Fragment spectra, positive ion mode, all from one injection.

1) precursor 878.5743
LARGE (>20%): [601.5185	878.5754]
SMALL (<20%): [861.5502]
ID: C45H85NO13P+; most likely C45H81O13P as [M+NH4]+. No structure assigned. Class: Glycerophospholipids. Retention 334 s.
Fragment ions: 878.5754 C45H85NO13P+ (precursor); 861.5502 C45H82O13P+ (loss of NH3); 601.5185 C39H69O4+

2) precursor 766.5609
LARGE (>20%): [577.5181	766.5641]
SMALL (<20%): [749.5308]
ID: C40H81NO10P+; most likely C40H77O10P as [M+NH4]+. No structure assigned. Class: Glycerophospholipids. Retention 355 s.
Fragment ions: 766.5641 C40H81NO10P+ (precursor); 749.5308 C40H78O10P+ (loss of NH3); 577.5181 C37H69O4+

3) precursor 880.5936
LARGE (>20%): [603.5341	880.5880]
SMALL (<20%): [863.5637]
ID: C45H87NO13P+; most likely C45H83O13P as [M+NH4]+. No structure assigned. Class: Glycerophospholipids. Retention 354 s.
Fragment ions: 880.5880 C45H87NO13P+ (precursor); 863.5637 C45H84O13P+ (loss of NH3); 603.5341 C39H71O4+

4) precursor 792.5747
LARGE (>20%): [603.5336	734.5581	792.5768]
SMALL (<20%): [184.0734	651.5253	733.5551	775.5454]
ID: Level 3: PG 36:2 | C42H79O10P | [M+NH4]+. Retention 363 s.
Fragment ions: 792.5768 C42H83NO10P+ (precursor); 775.5454 C42H80O10P+ (loss of NH3); 603.5336 C39H71O4+

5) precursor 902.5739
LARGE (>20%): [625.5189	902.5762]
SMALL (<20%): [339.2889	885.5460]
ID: C47H85NO13P+; most likely C47H81O13P as [M+NH4]+. No structure assigned. Class: Glycerophospholipids. Retention 329 s.
Fragment ions: 902.5762 C47H85NO13P+ (precursor); 885.5460 C47H82O13P+ (loss of NH3)

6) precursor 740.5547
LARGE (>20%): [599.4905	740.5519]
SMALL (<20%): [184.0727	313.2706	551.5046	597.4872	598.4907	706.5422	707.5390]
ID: Lipid: PC O-34:4 (C42H78NO7P, [M+H]+). Retention 352 s.
Fragment ions: 740.5519 C42H79NO7P+ (precursor); 551.5046 C35H67O4+; 184.0727 C5H15NO4P+

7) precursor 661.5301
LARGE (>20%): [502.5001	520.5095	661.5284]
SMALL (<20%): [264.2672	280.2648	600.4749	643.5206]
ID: C36H73N2O6P, [M+H]+: PE-Cer 34:1;O2 or an isomer (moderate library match). Compound class: ceramide phosphoethanolamine. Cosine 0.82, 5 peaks. Retention 352 s.
Fragment ions: 661.5284 C36H74N2O6P+ (precursor); 520.5095 C34H66NO2+; 502.5001 C34H64NO+; 280.2648 C18H34NO+; 264.2672 C18H34N+

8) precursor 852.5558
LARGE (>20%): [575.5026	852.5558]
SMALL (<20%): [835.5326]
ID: C43H83NO13P+; most likely C43H79O13P as [M+NH4]+. No structure assigned. Class: Glycerophospholipids. Retention 321 s.
Fragment ions: 852.5558 C43H83NO13P+ (precursor); 835.5326 C43H80O13P+ (loss of NH3); 575.5026 C37H67O4+

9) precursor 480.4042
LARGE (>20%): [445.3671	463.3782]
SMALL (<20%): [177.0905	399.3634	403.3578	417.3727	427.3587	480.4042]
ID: The ion is C29H54NO4+. Retention 324 s.
Fragment ions: 480.4042 C29H54NO4+ (precursor); 463.3782 C29H51O4+ (loss of NH3); 445.3671 C29H49O3+ (loss of H2O + NH3); 427.3587 C29H47O2+ (loss of 2 H2O + NH3); 417.3727 C28H49O2+ (loss of CH5NO2); 403.3578 C27H47O2+ (loss of C2H7NO2); 399.3634 C28H47O+ (loss of CH7NO3); 177.0905 C11H13O2+

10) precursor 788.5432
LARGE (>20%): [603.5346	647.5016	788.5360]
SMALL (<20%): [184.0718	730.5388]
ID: [M+H]+ of PS 36:2, C42H78NO10P (rule-based lipid annotation). Retention 356 s.
Fragment ions: 788.5360 C42H79NO10P+ (precursor); 730.5388 C40H77NO8P+ (loss of C2H2O2); 647.5016 C36H72O7P+; 603.5346 C39H71O4+

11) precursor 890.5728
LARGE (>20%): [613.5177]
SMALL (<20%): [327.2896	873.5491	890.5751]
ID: C46H85NO13P+; most likely C46H81O13P as [M+NH4]+. No structure assigned. Class: Glycerophospholipids. Retention 339 s.
Fragment ions: 890.5751 C46H85NO13P+ (precursor); 873.5491 C46H82O13P+ (loss of NH3); 613.5177 C40H69O4+; 327.2896 C20H39O3+

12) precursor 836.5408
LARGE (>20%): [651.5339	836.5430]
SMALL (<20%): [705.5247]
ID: PS 40:6, C46H78NO10P, [M+H]+; phosphatidylserine by its class-specific fragments. Retention 333 s.

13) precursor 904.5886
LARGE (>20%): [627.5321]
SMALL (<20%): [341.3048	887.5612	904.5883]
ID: C47H87NO13P+; most likely C47H83O13P as [M+NH4]+. No structure assigned. Class: Glycerophospholipids. Retention 359 s.
Fragment ions: 904.5883 C47H87NO13P+ (precursor); 887.5612 C47H84O13P+ (loss of NH3); 627.5321 C41H71O4+; 341.3048 C21H41O3+

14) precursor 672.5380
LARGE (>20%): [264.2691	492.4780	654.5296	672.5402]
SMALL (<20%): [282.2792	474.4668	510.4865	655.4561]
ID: Head-group and chain ions give hexosylceramide: HexCer 18:1;O2/14:0, C38H73NO8, [M+H]+. Double-bond positions are not determined. Retention 325 s.
Fragment ions: 672.5402 C38H74NO8+ (precursor); 654.5296 C38H72NO7+ (loss of H2O); 510.4865 C32H64NO3+; 492.4780 C32H62NO2+; 474.4668 C32H60NO+; 264.2691 C18H34N+

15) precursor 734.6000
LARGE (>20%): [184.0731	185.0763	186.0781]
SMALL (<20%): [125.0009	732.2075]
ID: Level 3: PC O-33:0 | C41H84NO7P | [M+H]+. Retention 358 s.
Fragment ions: 184.0731 C5H15NO4P+; 125.0009 C2H6O4P+

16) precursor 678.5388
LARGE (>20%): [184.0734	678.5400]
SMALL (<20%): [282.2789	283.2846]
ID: [M+H]+ of PC O-29:0, C37H76NO7P (rule-based lipid annotation). Retention 342 s.
Fragment ions: 678.5400 C37H77NO7P+ (precursor); 282.2789 C18H36NO+; 184.0734 C5H15NO4P+

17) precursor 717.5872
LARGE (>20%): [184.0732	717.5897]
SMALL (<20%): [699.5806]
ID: Lipid SM 35:1;O2 (C40H81N2O6P, [M+H]+); chains and positions are not fixed. Retention 339 s.
Fragment ions: 717.5897 C40H82N2O6P+ (precursor); 699.5806 C40H80N2O5P+ (loss of H2O); 184.0732 C5H15NO4P+

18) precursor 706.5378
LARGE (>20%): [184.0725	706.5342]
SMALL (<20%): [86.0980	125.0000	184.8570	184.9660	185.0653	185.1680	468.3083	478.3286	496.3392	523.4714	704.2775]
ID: PC 30:0, C38H76NO8P, [M+H]+; phosphatidylcholine by its class-specific fragments. Retention 349 s.
Fragment ions: 706.5342 C38H77NO8P+ (precursor); 468.3083 C22H47NO7P+; 184.0725 C5H15NO4P+; 125.0000 C2H6O4P+

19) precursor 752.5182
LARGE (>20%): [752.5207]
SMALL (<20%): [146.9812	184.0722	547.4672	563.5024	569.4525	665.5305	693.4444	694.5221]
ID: C40H76NNaO8P+; most likely C40H76NO8P as [M+Na]+. No structure assigned. Class: Glycerophospholipids. Retention 332 s.
Fragment ions: 752.5207 C40H76NNaO8P+ (precursor); 693.4444 C37H67NaO8P+ (loss of C3H9N); 146.9812 C2H5NaO4P+

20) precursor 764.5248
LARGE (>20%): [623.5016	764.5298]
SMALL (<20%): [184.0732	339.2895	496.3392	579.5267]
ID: Formula only (level 4): ion C43H75NO8P+; adduct uncertain. Retention 363 s.
Fragment ions: 764.5298 C43H75NO8P+ (precursor); 339.2895 C21H39O3+; 184.0732 C5H15NO4P+

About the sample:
Study design: Glioblastoma stem-like cells (GSC 8-11) were transduced with lentiviral shRNA against ACADM (two hairpins) or a scrambled control to see how lipid levels change when ACADM is knocked down. Each sample was split into four replicates for lipidomics.
Sample metadata: run type: pooled QC
Study: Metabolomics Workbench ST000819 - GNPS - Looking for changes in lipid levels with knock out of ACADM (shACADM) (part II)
